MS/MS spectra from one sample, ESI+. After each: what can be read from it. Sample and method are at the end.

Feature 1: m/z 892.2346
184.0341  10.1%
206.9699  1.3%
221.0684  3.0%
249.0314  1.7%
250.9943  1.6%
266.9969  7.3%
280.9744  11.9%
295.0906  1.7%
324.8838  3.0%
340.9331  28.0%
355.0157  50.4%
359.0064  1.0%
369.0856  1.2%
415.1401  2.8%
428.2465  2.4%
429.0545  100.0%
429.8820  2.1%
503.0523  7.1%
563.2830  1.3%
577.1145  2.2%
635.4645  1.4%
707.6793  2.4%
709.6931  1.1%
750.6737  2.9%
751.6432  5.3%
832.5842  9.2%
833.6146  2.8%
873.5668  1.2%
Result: Unknown. Eluted at 3911 s.

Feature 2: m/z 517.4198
91.0538  18.2% C7H7+
93.0695  48.4% C7H9+
95.0851  100.0% C7H11+
97.1007  12.6% C7H13+
105.0693  17.3% C8H9+
107.0850  39.5% C8H11+
109.1007  64.0% C8H13+
117.0697  6.3% C9H9+
119.0850  20.8% C9H11+
121.1005  59.0% C9H13+
123.1162  18.8% C9H15+
131.0849  17.4% C10H11+
133.1005  18.6% C10H13+
135.1160  43.7% C10H15+
137.1317  5.9% C10H17+
145.1003  11.4% C11H13+
147.1158  15.4% C11H15+
149.1317  19.9% C11H17+
159.1160  10.3% C12H15+
161.1316  11.8% C12H17+
163.1472  10.5% C12H19+
173.1313  10.7% C13H17+
175.1467  5.0% C13H19+
183.1731  12.3% C12H23O+
187.1467  6.6% C14H19+
243.2085  6.4% C18H27+
261.2198  37.7% C18H29O+
517.4210  20.4% precursor
Result: Composition C33H57O4+; not identified further. Confidence 1.00. Eluted at 3888 s.

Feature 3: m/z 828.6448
95.0852  1.5%
109.1004  1.1%
124.9991  3.7%
135.1160  1.2%
184.0720  100.0% C5H15NO4P+
185.0756  11.2%
265.2500  1.6%
349.3454  1.6%
687.6229  19.4% C45H83O4+ (loss of C2H8NO4P)
Result: Composition C47H91NO8P+; not identified further. Confidence 0.98. Eluted at 3844 s.

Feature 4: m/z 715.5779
95.0850  2.4% C7H11+
97.1006  0.9% C7H13+
109.1005  2.0% C8H13+
121.1006  0.8% C9H13+
123.1161  0.7% C9H15+
135.1156  0.8% C10H15+
155.1418  1.8% C10H19O+
183.1729  2.0% C12H23O+
237.2191  0.6% C16H29O+
265.2508  1.1% C18H33O+
411.3440  7.4%
433.3263  5.2% C25H46NaO4+
439.3753  4.8%
461.3568  3.8% C27H50NaO4+
465.3913  3.8% C29H53O4+
467.4048  1.3%
487.3726  3.2% C29H52NaO4+
489.3891  1.0%
493.4222  15.3%
515.4032  14.0% C31H56NaO4+
521.4528  10.8%
543.4348  9.2% C33H60NaO4+ (loss of C10H20O2)
715.5797  100.0% precursor
Result: C43H80NaO6+; most likely C43H80O6 as [M+Na]+. No structure assigned. Likely class: Glycerolipids. Confidence 0.98. Eluted at 3933 s.

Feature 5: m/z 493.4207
93.0693  2.0% C7H9+
95.0850  23.2% C7H11+
97.1006  7.1% C7H13+
107.0849  1.8% C8H11+
109.1005  16.3% C8H13+
111.0797  0.9% C7H11O+
111.1161  2.9% C8H15+
121.1004  9.1% C9H13+
123.1161  7.1% C9H15+
135.1160  8.9% C10H15+
137.1315  5.0% C10H17+
139.1111  1.4% C9H15O+
149.1314  4.5% C11H17+
151.1474  1.2% C11H19+
153.1267  1.0% C10H17O+
155.1420  5.4% C10H19O+
163.1475  1.7% C12H19+
165.1630  2.4% C12H21+
183.1729  11.6% C12H23O+
191.1777  0.9%
209.1875  1.1%
211.2052  1.2% C14H27O+
219.2089  3.8% C16H27+
237.2196  8.9% C16H29O+
247.2405  1.7% C18H31+
257.2098  0.8%
265.2509  3.0% C18H33O+
493.4220  100.0% precursor
Result: Composition C31H57O4+; not identified further. Confidence 0.98. Eluted at 3929 s.

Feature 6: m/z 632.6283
252.2671  12.5% C17H34N+
264.2670  100.0% C18H34N+
282.2774  18.8% C18H36NO+
368.3866  2.5%
614.6196  3.4%
632.6298  3.4% precursor
Result: Cer 18:1;O2/24:0, C42H83NO3, [M+H-H2O]+; ceramide by its class-specific fragments. Eluted at 3891 s.

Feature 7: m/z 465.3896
93.0695  2.6% C7H9+
95.0851  24.8% C7H11+
97.1008  7.7% C7H13+
99.0797  0.7%
107.0852  2.6% C8H11+
109.1007  12.6% C8H13+
111.0798  1.3% C7H11O+
111.1166  2.8% C8H15+
121.1005  10.7% C9H13+
123.1163  5.5% C9H15+
135.1160  9.9% C10H15+
137.1318  6.6% C10H17+
139.1133  0.7%
149.1319  3.8% C11H17+
151.1474  1.0% C11H19+
153.1273  0.9%
155.1420  14.9% C10H19O+
163.1475  1.6% C12H19+
183.1730  5.1% C12H23O+
191.1783  3.1% C14H23+
209.1888  5.5% C14H25O+
219.2089  3.8% C16H27+
229.1739  0.7%
237.2199  8.1% C16H29O+
354.9047  0.7%
416.1116  0.8%
426.8216  0.8%
465.3914  100.0% precursor
Result: Composition C29H53O4+; not identified further. Likely class: Glycerolipids. Confidence 0.96. Eluted at 3836 s.

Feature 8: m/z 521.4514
93.0693  5.0% C7H9+
95.0851  69.7% C7H11+
97.1007  23.4% C7H13+
99.0799  1.8%
107.0849  5.7% C8H11+
109.1006  53.2% C8H13+
111.0802  1.7%
111.1163  11.7% C8H15+
113.0954  1.6%
121.1005  23.2% C9H13+
123.1161  20.1% C9H15+
125.1319  1.9%
135.1160  23.3% C10H15+
137.1317  7.2% C10H17+
139.1107  2.3%
149.1315  11.3% C11H17+
151.1474  3.5% C11H19+
153.1259  1.4%
163.1473  3.2% C12H19+
165.1628  6.2% C12H21+
183.1731  22.0% C12H23O+
193.1947  1.3%
211.2039  6.0% C14H27O+
219.2096  2.9% C16H27+
237.2200  5.0% C16H29O+
247.2405  5.8% C18H31+
265.2513  14.2% C18H33O+
521.4526  100.0% precursor
Result: Composition C33H61O4+; not identified further. Likely class: Glycerolipids. Confidence 1.00. Eluted at 3930 s.

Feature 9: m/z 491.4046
91.0536  2.8%
93.0695  12.1% C7H9+
95.0851  85.9% C7H11+
97.0642  3.4%
97.1007  6.9% C7H13+
99.0799  2.3%
105.0694  3.3%
107.0850  9.9% C8H11+
109.1006  31.3% C8H13+
111.0803  1.9%
119.0849  5.1% C9H11+
121.1004  12.9% C9H13+
123.1162  17.9% C9H15+
133.1003  12.7% C10H13+
135.1160  11.5% C10H15+
137.1316  23.1% C10H17+
147.1160  7.9% C11H15+
149.1310  7.4% C11H17+
151.1470  5.1% C11H19+
155.1420  49.9% C10H19O+
161.1315  8.3% C12H17+
163.1471  9.1% C12H19+
175.1471  9.4% C13H19+
189.1618  2.8%
229.1770  3.4%
245.2248  8.1% C18H29+
263.2350  31.1% C18H31O+
491.4065  100.0% precursor
Result: Composition C31H55O4+; not identified further. Confidence 0.98. Eluted at 3858 s.

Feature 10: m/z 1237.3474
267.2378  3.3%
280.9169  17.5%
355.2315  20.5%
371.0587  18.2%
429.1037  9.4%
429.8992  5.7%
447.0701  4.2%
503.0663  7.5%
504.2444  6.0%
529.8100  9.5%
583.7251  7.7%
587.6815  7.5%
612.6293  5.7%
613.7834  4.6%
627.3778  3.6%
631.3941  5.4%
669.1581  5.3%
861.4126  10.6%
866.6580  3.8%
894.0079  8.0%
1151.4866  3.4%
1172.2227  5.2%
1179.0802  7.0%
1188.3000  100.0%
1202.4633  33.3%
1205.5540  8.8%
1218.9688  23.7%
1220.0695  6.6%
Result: Not annotated. Eluted at 3843 s.

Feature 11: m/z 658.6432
95.0849  1.5%
109.1005  1.0%
250.2511  11.0% C17H32N+
262.2509  100.0% C18H32N+
280.2616  14.8% C18H34NO+
290.2824  1.7%
396.4175  2.2%
Result: Composition C44H84NO2+; not identified further. Confidence 0.99. Eluted at 3932 s.

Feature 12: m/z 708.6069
93.0694  3.3%
95.0851  31.2% C7H11+
97.1007  5.1% C7H13+
107.0850  3.7%
109.1007  20.3% C8H13+
121.1006  8.0% C9H13+
123.1162  10.4% C9H15+
133.1004  3.6%
135.1159  5.4% C10H15+
137.1316  8.5% C10H17+
149.1315  3.9%
155.1421  22.1% C10H19O+
163.1470  5.7% C12H19+
165.1627  2.8%
175.1470  3.3%
183.1732  17.0% C12H23O+
184.0722  15.3%
185.0759  4.2%
229.1782  3.5%
245.2249  5.7% C18H29+
257.2096  3.8%
263.2353  17.6% C18H31O+
411.3445  85.2% C25H47O4+
437.3598  16.2% C27H49O4+
465.3912  14.3% C29H53O4+
491.4069  100.0% C31H55O4+
493.4221  11.2% C31H57O4+
519.4379  97.6% C33H59O4+ (loss of C10H23NO2)
Result: triacylglycerol; TG 40:2; C43H78O6; [M+NH4]+. Eluted at 3851 s.

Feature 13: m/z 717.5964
95.0851  25.7% C7H11+
109.1006  16.2% C8H13+
121.1005  8.5% C9H13+
123.1160  10.1% C9H15+
133.1009  6.0% C10H13+
135.1160  12.4% C10H15+
137.1315  6.3% C10H17+
149.1312  8.3% C11H17+
155.1420  5.3% C10H19O+
163.1473  5.6% C12H19+
173.1310  6.5% C13H17+
183.1727  7.8% C12H23O+
184.0720  19.4% C9H12O4+•
243.2091  7.3% C18H27+
257.2093  8.0% C15H29O3+
261.2195  100.0% C18H29O+
285.2416  5.2% C17H33O3+
289.2511  10.1% C20H33O+
317.2452  17.9% C21H33O2+
411.3437  5.2% C25H47O4+
415.3546  12.0% C28H47O2+
433.3672  5.4% C28H49O3+
439.3759  28.4% C27H51O4+
443.3851  11.0% C30H51O2+
489.3912  8.8% C31H53O4+
517.4214  15.1% C33H57O4+
545.4471  5.3%
717.5974  35.1% precursor
Result: C45H81O6+; most likely C45H80O6 as [M+H]+. No structure assigned. Likely class: Glycerolipids. Confidence 0.98. Eluted at 3891 s.

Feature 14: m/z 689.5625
95.0850  4.1% C7H11+
97.1006  1.3%
109.1005  3.9% C8H13+
111.1159  0.8%
123.1163  1.4%
137.1316  0.8%
155.1419  0.7%
183.1730  4.0% C12H23O+
211.2042  2.5% C14H27O+
411.3451  0.8%
433.3297  0.6%
439.3754  19.5% C27H51O4+
461.3569  12.0% C27H50NaO4+
467.4059  35.4%
489.3882  22.4% C29H54NaO4+
495.4372  3.5%
517.4191  2.5% C31H58NaO4+ (loss of C10H20O2)
689.5643  100.0% precursor
Result: Ion formula probably C41H78NaO6+. Eluted at 3920 s.

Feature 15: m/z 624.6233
95.0851  2.7% C7H11+
97.1008  1.2% C7H13+
109.1006  2.3% C8H13+
123.1161  1.0% C9H15+
254.2829  1.5% C17H36N+
266.2824  20.6% C18H36N+
284.2929  41.0% C18H38NO+
302.3033  7.7% C18H40NO2+
340.3553  20.4% C22H46NO+
588.6038  7.1% C40H78NO+ (loss of 2 H2O)
606.6143  100.0% C40H80NO2+ (loss of H2O)
Result: C40H81NO3, seen as [M+H]+: Cer 40:0;O2. Eluted at 3841 s.

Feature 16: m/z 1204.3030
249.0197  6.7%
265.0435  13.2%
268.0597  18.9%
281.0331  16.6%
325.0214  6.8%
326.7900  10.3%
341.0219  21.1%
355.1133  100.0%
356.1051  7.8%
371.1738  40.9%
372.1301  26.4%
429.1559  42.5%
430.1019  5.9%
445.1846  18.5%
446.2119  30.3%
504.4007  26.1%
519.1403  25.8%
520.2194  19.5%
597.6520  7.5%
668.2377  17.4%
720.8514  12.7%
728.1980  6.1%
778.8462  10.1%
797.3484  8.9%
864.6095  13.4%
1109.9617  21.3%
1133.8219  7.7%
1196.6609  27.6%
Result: Not annotated. Eluted at 3874 s.

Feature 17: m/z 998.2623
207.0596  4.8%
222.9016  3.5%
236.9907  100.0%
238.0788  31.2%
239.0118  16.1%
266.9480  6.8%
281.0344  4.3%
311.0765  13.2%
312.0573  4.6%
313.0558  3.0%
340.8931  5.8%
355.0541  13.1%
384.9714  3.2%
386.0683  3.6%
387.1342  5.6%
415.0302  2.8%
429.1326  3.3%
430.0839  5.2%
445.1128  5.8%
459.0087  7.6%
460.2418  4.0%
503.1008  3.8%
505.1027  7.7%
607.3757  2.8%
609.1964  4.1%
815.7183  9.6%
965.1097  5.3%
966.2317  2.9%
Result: Not annotated. Eluted at 3887 s.

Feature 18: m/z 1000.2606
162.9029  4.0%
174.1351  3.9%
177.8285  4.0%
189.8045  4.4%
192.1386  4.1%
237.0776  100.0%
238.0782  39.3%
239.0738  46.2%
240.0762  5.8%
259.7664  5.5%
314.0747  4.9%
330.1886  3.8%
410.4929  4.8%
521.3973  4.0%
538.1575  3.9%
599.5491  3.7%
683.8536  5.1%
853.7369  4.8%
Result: No confident match or formula. Eluted at 3868 s.

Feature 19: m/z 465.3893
93.0695  2.4% C7H9+
95.0851  22.2% C7H11+
97.1008  7.5% C7H13+
99.0807  0.9% C6H11O+
107.0850  2.7% C8H11+
109.1006  13.3% C8H13+
111.0799  1.2% C7H11O+
111.1163  3.1% C8H15+
121.1006  11.8% C9H13+
123.1162  5.9% C9H15+
135.1162  10.9% C10H15+
137.1317  6.0% C10H17+
139.1118  0.8%
149.1319  3.4% C11H17+
153.1271  1.0% C10H17O+
155.1422  14.7% C10H19O+
163.1469  1.8% C12H19+
165.1622  1.6% C12H21+
181.1576  1.0% C12H21O+
183.1731  6.1% C12H23O+
184.0727  0.6%
191.1785  2.5% C14H23+
209.1887  3.8% C14H25O+
211.2036  0.9% C14H27O+
219.2090  3.2% C16H27+
235.0903  0.7%
237.2199  7.7% C16H29O+
465.3913  100.0% precursor
Result: Composition C29H53O4+; not identified further. Likely class: Glycerolipids. Confidence 0.96. Eluted at 3935 s.

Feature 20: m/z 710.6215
93.0694  1.1%
95.0850  15.1% C7H11+
97.1007  3.6%
109.1005  14.2% C8H13+
111.1163  2.1%
121.1004  5.1% C9H13+
123.1161  5.9% C9H15+
135.1159  3.9%
137.1317  2.7%
149.1314  2.3%
155.1420  2.4%
165.1625  2.1%
183.1730  15.3% C12H23O+
219.2094  3.0%
237.2197  8.5% C16H29O+
257.2099  2.1%
265.2506  1.2%
411.3441  5.4% C25H47O4+
439.3754  43.1% C27H51O4+
465.3904  7.3% C29H53O4+
467.4061  3.9%
493.4219  100.0% C31H57O4+
521.4527  9.5% C33H61O4+ (loss of C10H23NO2)
Result: Level 3: TG 40:1 | C43H80O6 | [M+NH4]+. Only the total of carbons and double bonds is known. Eluted at 3924 s.

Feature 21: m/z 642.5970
121.9661  4.9%
155.0854  5.1% C12H11+
164.1694  4.9%
264.2660  13.6% C18H34N+
268.9560  5.9%
287.7270  5.4%
292.2975  100.0% C20H38N+
421.1898  6.7%
457.9232  4.5%
496.3314  5.9%
511.3950  5.7%
626.8826  5.3%
Result: Composition C39H80NO5+; not identified further. Confidence 0.92. Eluted at 3879 s.

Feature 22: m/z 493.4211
93.0694  9.0% C7H9+
95.0850  73.5% C7H11+
97.0642  2.0%
97.1007  23.0% C7H13+
107.0848  8.6% C8H11+
109.1005  45.7% C8H13+
111.0796  2.7%
111.1162  11.4% C8H15+
121.1004  25.4% C9H13+
123.1160  20.0% C9H15+
135.1158  25.1% C10H15+
137.1316  10.1% C10H17+
139.1107  2.2%
149.1315  10.4% C11H17+
151.1462  2.4%
153.1258  2.4%
155.1419  14.9% C10H19O+
163.1472  4.9% C12H19+
165.1624  4.5% C12H21+
183.1728  17.7% C12H23O+
191.1782  2.5%
209.1880  3.0% C14H25O+
211.2039  3.4% C14H27O+
219.2084  7.0%
237.2194  11.8% C16H29O+
247.2407  2.6%
265.2510  6.5% C18H33O+
493.4216  100.0% precursor
Result: Composition C31H57O4+; not identified further. Confidence 0.98. Eluted at 3837 s.

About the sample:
Sample origin: Mus musculus
Strain: C57BL/6J
Method: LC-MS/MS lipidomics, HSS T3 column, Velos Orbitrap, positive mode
Material: lung
Dataset: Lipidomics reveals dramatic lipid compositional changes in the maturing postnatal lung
Tags: lipidomics, metabolomics, lung, development, proteomics
MassIVE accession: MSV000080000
